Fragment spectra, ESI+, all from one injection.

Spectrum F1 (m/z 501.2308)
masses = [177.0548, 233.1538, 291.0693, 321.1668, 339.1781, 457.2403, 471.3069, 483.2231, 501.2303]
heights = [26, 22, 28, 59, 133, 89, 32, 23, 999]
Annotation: Ion C22H38NaO11+, likely [M+Na]+ of C22H38O11; structure open. (p = 0.97). Eluted at 9.3 min.
Fragment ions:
  177.0548 C10H9O3+
  233.1538 C15H21O2+
  291.0693 C11H15O9+
  321.1668 C16H26NaO5+ loss of C6H12O6
  339.1781 C18H27O6+ loss of C4H11NaO5
  457.2403 C21H38NaO9+ loss of CO2
  501.2303 precursor

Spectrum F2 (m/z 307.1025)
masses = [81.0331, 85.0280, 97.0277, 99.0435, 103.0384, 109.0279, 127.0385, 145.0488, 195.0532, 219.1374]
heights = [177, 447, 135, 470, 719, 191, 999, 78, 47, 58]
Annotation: The ion is C12H19O9+. (p = 1.00). Eluted at 9.4 min.
Fragment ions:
  81.0331 C5H5O+
  85.0280 C4H5O2+
  97.0277 C5H5O2+
  99.0435 C5H7O2+
  103.0384 C4H7O3+
  109.0279 C6H5O2+ loss of C6H14O7
  127.0385 C6H7O3+ loss of C6H12O6
  145.0488 C6H9O4+ loss of C6H10O5
Structure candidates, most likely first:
  30% CC(O)(CC(=O)O)CC(=O)OCC1OC(O)C(O)C(O)C1O as [M+H-H2O]+
  4% OCC1=CC(O)C(O)C(OC2C(CO)OC(O)C(O)C2O)O1 as [M+H-H2O]+
  4% CC(=O)OCC1OC(OC2COC(=O)C2)C(O)C(O)C1O as [M+H]+ (in silico)
  62% none of these

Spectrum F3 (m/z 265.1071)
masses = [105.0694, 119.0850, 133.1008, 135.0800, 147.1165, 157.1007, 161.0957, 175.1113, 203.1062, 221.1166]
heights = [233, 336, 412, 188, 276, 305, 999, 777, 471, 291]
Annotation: The ion is C14H17O5+. (p = 0.99). Eluted at 9.5 min.
Fragment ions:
  105.0694 C8H9+ loss of C6H8O5
  119.0850 C9H11+ loss of C5H6O5
  133.1008 C10H13+ loss of C4H4O5
  135.0800 C9H11O+ loss of C5H6O4
  147.1165 C11H15+ loss of C3H2O5
  157.1007 C12H13+ loss of C2H4O5
  161.0957 C11H13O+ loss of C3H4O4
  175.1113 C12H15O+ loss of C2H2O4
  203.1062 C13H15O2+ loss of CH2O3
  221.1166 C13H17O3+ loss of CO2

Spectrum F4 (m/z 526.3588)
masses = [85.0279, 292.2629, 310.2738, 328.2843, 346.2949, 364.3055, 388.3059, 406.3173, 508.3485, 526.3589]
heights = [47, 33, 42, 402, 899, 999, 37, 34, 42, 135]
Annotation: Ion C25H52NO10+, likely [M+H]+ of C25H51NO10; structure open. (p = 0.93). Eluted at 9.6 min.
Fragment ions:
  85.0279 C4H5O2+
  328.2843 C19H38NO3+ loss of C6H14O7
  346.2949 C19H40NO4+ loss of C6H12O6
  364.3055 C19H42NO5+ loss of C6H10O5
  526.3589 precursor

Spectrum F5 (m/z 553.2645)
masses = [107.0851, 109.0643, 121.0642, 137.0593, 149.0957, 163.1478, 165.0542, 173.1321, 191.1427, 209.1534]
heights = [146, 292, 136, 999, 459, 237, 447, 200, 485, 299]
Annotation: The ion is C28H41O11+. (p = 0.95). Eluted at 9.5 min.
Fragment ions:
  107.0851 C8H11+
  109.0643 C7H9O+
  121.0642 C8H9O+
  137.0593 C8H9O2+
  149.0957 C10H13O+
  163.1478 C12H19+
  165.0542 C9H9O3+
  173.1321 C13H17+
  191.1427 C13H19O+
  209.1534 C13H21O2+

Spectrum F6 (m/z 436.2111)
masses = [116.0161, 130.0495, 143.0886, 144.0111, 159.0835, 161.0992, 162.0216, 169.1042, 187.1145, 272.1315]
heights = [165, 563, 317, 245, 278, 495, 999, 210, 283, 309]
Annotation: Ion C18H34N3O7S+, likely [M+H]+ of C18H33N3O7S; structure open. Likely class: Carboxylic acids and derivatives. (p = 0.96). Eluted at 9.6 min.
Fragment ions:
  116.0161 C4H6NOS+
  130.0495 C5H8NO3+
  143.0886 C8H15S+
  144.0111 C5H6NO2S+
  159.0835 C8H15OS+
  161.0992 C8H17OS+
  162.0216 C5H8NO3S+
  169.1042 C10H17S+
  187.1145 C10H19OS+
  272.1315 C13H22NO3S+ loss of C5H12N2O4

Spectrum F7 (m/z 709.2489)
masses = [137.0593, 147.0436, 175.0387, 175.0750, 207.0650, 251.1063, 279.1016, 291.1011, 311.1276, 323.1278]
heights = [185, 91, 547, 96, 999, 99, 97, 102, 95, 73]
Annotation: The ion is C37H41O14+. (p = 0.96). Eluted at 9.6 min.
Fragment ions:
  137.0593 C8H9O2+
  147.0436 C9H7O2+
  175.0387 C10H7O3+
  175.0750 C11H11O2+
  207.0650 C11H11O4+
  251.1063 C17H15O2+
  279.1016 C18H15O3+
  291.1011 C19H15O3+
  311.1276 C19H19O4+

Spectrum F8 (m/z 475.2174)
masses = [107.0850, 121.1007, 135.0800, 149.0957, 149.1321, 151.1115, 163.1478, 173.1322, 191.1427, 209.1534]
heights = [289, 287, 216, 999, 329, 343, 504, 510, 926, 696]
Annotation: The ion is C22H35O11+. (p = 1.00). Eluted at 9.3 min.
Fragment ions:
  107.0850 C8H11+
  121.1007 C9H13+
  135.0800 C9H11O+
  149.0957 C10H13O+
  149.1321 C11H17+
  151.1115 C10H15O+
  163.1478 C12H19+
  173.1322 C13H17+
  191.1427 C13H19O+
  209.1534 C13H21O2+

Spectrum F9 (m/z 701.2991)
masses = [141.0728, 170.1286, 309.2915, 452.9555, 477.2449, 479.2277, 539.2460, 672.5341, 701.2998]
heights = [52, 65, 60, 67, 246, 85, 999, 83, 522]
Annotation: Ion C31H50NaO16+, likely [M+Na]+ of C31H50O16; structure open. (p = 0.97). Eluted at 9.6 min.
Fragment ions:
  477.2449 C24H38NaO8+
  701.2998 precursor

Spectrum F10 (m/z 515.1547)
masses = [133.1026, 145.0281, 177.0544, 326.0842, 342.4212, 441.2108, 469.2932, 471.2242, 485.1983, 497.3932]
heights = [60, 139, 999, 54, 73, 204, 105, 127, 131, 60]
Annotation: The ion is C26H27O11+. (p = 0.99). Eluted at 10.1 min.
Fragment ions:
  145.0281 C9H5O2+
  177.0544 C10H9O3+

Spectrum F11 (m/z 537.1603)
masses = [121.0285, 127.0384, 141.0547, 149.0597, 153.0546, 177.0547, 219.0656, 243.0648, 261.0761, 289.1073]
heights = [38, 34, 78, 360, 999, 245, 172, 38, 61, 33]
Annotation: Ion C25H29O13+, likely [M+H]+ of C25H28O13; structure open. (p = 0.94). Eluted at 9.8 min.
Fragment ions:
  141.0547 C7H9O3+
  149.0597 C9H9O2+
  153.0546 C8H9O3+
  177.0547 C10H9O3+

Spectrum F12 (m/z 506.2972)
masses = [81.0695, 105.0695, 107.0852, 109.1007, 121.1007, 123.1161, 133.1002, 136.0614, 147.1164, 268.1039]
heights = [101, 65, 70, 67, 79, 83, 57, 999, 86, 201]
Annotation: The ion is C25H40N5O6+. (p = 0.98). Eluted at 9.7 min.
Fragment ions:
  81.0695 C6H9+
  105.0695 C8H9+
  107.0852 C8H11+
  109.1007 C8H13+
  121.1007 C9H13+
  123.1161 C9H15+
  133.1002 C10H13+
  136.0614 C5H6N5+
  147.1164 C11H15+
  268.1039 C10H14N5O4+

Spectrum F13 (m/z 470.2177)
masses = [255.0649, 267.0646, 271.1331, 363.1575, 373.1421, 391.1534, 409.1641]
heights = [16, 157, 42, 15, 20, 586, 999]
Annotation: Formula only (level 4): C26H31NO7, [M+H]+. Eluted at 9.6 min.
Fragment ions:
  267.0646 C16H11O4+
  391.1534 C24H23O5+ loss of C2H9NO2
  409.1641 C24H25O6+ loss of C2H7NO

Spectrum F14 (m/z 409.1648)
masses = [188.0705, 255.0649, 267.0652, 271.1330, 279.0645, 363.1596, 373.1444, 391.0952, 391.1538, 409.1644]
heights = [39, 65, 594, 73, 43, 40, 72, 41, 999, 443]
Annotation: The ion is C24H25O6+. (p = 0.99). Eluted at 9.6 min.
Fragment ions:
  255.0649 C15H11O4+ loss of C9H14O2
  267.0652 C16H11O4+ loss of C8H14O2
  279.0645 C17H11O4+ loss of C7H14O2
  391.1538 C24H23O5+ loss of H2O
  409.1644 precursor

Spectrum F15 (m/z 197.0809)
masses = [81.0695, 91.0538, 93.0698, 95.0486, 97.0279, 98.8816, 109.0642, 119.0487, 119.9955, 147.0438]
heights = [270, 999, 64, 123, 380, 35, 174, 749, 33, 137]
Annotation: Ion C10H13O4+, likely [M+H]+ of C10H12O4; structure open. (p = 0.77). Eluted at 9.6 min.
Fragment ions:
  81.0695 C6H9+ loss of C4H4O4
  91.0538 C7H7+ loss of C3H6O4
  93.0698 C7H9+ loss of C3H4O4
  95.0486 C6H7O+ loss of C4H6O3
  97.0279 C5H5O2+ loss of C5H8O2
  109.0642 C7H9O+ loss of C3H4O3
  119.0487 C8H7O+ loss of C2H6O3
  147.0438 C9H7O2+ loss of CH6O2

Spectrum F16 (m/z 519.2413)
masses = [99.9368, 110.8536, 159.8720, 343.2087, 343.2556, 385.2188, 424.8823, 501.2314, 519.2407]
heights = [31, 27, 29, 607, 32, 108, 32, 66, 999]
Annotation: Ion C22H40NaO12+, likely [M+Na]+ of C22H40O12; structure open. (p = 0.97). Eluted at 9.3 min.
Fragment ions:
  343.2087 C16H32NaO6+ loss of C6H8O6
  385.2188 C18H34NaO7+ loss of C4H6O5
  519.2407 precursor

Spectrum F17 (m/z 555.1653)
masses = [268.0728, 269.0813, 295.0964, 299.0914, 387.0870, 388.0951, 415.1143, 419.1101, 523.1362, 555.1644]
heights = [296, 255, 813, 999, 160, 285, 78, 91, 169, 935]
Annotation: Unknown. Eluted at 10.0 min.

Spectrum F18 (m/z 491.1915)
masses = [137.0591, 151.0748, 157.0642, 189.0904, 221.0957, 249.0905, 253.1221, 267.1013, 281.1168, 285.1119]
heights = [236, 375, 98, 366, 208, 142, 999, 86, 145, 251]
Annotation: Tentative composition C25H31O10+. (p = 0.78). Eluted at 9.5 min.
Fragment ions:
  137.0591 C8H9O2+
  151.0748 C9H11O2+
  157.0642 C11H9O+
  189.0904 C12H13O2+
  221.0957 C16H13O+
  249.0905 C17H13O2+
  253.1221 C17H17O2+
  267.1013 C17H15O3+
  281.1168 C18H17O3+
  285.1119 C17H17O4+

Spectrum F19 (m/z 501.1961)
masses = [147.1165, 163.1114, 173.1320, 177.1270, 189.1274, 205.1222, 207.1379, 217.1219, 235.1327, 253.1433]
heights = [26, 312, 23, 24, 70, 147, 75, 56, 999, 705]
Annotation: The ion is C23H33O12+. (p = 0.97). Eluted at 9.6 min.
Fragment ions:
  163.1114 C11H15O+
  189.1274 C13H17O+
  205.1222 C13H17O2+
  207.1379 C13H19O2+
  217.1219 C14H17O2+
  235.1327 C14H19O3+
  253.1433 C14H21O4+

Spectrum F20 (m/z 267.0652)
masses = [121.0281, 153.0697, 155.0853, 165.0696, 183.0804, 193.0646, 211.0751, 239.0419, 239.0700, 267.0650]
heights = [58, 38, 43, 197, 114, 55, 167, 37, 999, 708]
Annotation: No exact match. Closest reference: 1,5-dihydroxyanthraquinone, O=C1c2cccc(O)c2C(=O)c2cccc(O)c21 ([M+H]+ 241.0495), shifted by +26.0157 (+C2H2). (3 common, 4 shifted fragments) Likely C16H10O4, observed as [M+H]+. The formula is firmer than the structure. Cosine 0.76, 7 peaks. Eluted at 9.4 min.
Fragment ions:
  121.0281 C7H5O2+ loss of C9H6O2
  153.0697 C12H9+ loss of C4H2O4
  183.0804 C13H11O+ loss of C3O3
  193.0646 C14H9O+ loss of C2H2O3
  211.0751 C14H11O2+ loss of C2O2
  239.0700 C15H11O3+ loss of CO
  267.0650 precursor

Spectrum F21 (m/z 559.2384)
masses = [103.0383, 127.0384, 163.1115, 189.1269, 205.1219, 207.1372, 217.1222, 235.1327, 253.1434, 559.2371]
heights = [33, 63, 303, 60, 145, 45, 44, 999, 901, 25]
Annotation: The ion is C26H39O13+. (p = 0.99). Eluted at 9.7 min.
Fragment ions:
  127.0384 C6H7O3+
  163.1115 C11H15O+
  189.1269 C13H17O+
  205.1219 C13H17O2+
  207.1372 C13H19O2+
  217.1222 C14H17O2+
  235.1327 C14H19O3+
  253.1434 C14H21O4+
  559.2371 precursor

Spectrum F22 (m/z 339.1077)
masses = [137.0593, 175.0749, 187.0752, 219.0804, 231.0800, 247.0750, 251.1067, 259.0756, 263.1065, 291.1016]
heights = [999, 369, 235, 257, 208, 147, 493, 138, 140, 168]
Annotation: Unknown. Eluted at 9.6 min.

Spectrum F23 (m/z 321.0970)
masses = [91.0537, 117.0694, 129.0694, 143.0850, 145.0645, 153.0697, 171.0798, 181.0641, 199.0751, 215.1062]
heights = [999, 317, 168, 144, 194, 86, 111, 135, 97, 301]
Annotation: Tentative composition C16H17O7+. (p = 0.52). Eluted at 9.2 min.
Fragment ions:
  91.0537 C7H7+
  117.0694 C9H9+
  129.0694 C10H9+ loss of C6H8O7
  143.0850 C11H11+ loss of C5H6O7
  145.0645 C10H9O+ loss of C6H8O6
  153.0697 C12H9+ loss of C4H8O7
  171.0798 C12H11O+ loss of C4H6O6
  181.0641 C13H9O+ loss of C3H8O6
  199.0751 C13H11O2+ loss of C3H6O5
  215.1062 C14H15O2+ loss of C2H2O5

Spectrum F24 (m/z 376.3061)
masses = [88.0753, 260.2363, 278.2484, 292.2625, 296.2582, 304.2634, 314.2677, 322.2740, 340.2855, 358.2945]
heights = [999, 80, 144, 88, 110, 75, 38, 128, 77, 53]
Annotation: Ion C20H42NO5+, likely [M+H]+ of C20H41NO5; structure open. (p = 0.96). Eluted at 9.8 min.
Fragment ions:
  88.0753 C4H10NO+
  260.2363 C18H30N+ loss of C2H12O5
  292.2625 C19H34NO+ loss of CH8O4
  296.2582 C18H34NO2+ loss of C2H8O3
  304.2634 C20H34NO+ loss of H8O4
  322.2740 C20H36NO2+ loss of 3 H2O
  358.2945 C20H40NO4+ loss of H2O

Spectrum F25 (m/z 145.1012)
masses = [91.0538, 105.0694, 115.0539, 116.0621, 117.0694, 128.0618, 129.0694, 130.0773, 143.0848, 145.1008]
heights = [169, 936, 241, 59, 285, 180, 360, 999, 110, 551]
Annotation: The ion is C11H13+. (p = 1.00). Eluted at 9.6 min.
Fragment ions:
  91.0538 C7H7+ loss of C4H6
  105.0694 C8H9+ loss of C3H4
  115.0539 C9H7+ loss of C2H6
  117.0694 C9H9+ loss of C2H4
  129.0694 C10H9+ loss of CH4
  130.0773 C10H10+•
  145.1008 precursor

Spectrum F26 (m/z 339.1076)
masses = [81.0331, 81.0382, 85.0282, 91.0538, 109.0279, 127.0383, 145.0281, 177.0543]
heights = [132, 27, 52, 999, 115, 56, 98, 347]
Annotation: The ion is C16H19O8+. (p = 1.00). Eluted at 9.2 min.
Fragment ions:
  81.0331 C5H5O+
  85.0282 C4H5O2+
  91.0538 C7H7+
  109.0279 C6H5O2+
  127.0383 C6H7O3+
  145.0281 C9H5O2+ loss of C7H14O6
  177.0543 C10H9O3+ loss of C6H10O5

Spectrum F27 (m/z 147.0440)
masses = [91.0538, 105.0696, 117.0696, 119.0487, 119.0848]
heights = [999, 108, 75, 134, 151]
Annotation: The ion is C9H7O2+. May be an in-source fragment. (p = 1.00). Eluted at 9.6 min.
Fragment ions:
  91.0538 C7H7+ loss of C2O2
  119.0487 C8H7O+ loss of CO

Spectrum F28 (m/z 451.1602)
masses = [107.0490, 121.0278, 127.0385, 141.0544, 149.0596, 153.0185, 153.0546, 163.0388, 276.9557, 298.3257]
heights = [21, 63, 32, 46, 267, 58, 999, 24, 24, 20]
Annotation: The ion is C22H27O10+. Likely class: Flavonoids. (p = 0.99). Eluted at 9.5 min.
Fragment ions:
  121.0278 C7H5O2+
  141.0544 C7H9O3+
  149.0596 C9H9O2+
  153.0185 C7H5O4+
  153.0546 C8H9O3+

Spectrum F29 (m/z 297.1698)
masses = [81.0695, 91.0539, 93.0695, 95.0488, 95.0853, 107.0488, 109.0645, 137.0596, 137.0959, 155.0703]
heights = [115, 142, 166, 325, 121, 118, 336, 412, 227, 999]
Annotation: The ion is C16H25O5+. (p = 0.99). Eluted at 9.5 min.
Fragment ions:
  81.0695 C6H9+
  91.0539 C7H7+
  93.0695 C7H9+
  95.0488 C6H7O+
  95.0853 C7H11+
  107.0488 C7H7O+ loss of C9H18O4
  109.0645 C7H9O+ loss of C9H16O4
  137.0596 C8H9O2+ loss of C8H16O3
  137.0959 C9H13O+ loss of C7H12O4
  155.0703 C8H11O3+ loss of C8H14O2

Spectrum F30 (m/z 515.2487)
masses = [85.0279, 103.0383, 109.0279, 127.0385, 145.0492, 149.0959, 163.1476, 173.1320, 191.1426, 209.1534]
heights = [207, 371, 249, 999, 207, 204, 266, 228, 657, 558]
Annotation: The ion is C25H39O11+. (p = 1.00). Eluted at 9.4 min.
Fragment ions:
  85.0279 C4H5O2+
  103.0383 C4H7O3+
  109.0279 C6H5O2+
  127.0385 C6H7O3+
  145.0492 C6H9O4+
  149.0959 C10H13O+
  163.1476 C12H19+
  173.1320 C13H17+
  191.1426 C13H19O+
  209.1534 C13H21O2+

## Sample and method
Source: Sorghum bicolor
Acquired on: Orbitrap Fusion
Preparation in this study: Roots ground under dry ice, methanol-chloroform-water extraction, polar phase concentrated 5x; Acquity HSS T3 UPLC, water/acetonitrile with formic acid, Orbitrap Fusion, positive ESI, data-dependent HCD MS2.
Material: root
Method: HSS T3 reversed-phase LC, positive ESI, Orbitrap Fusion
Strain: accession PI56
Project: Sorghum Root Metabolomics
MassIVE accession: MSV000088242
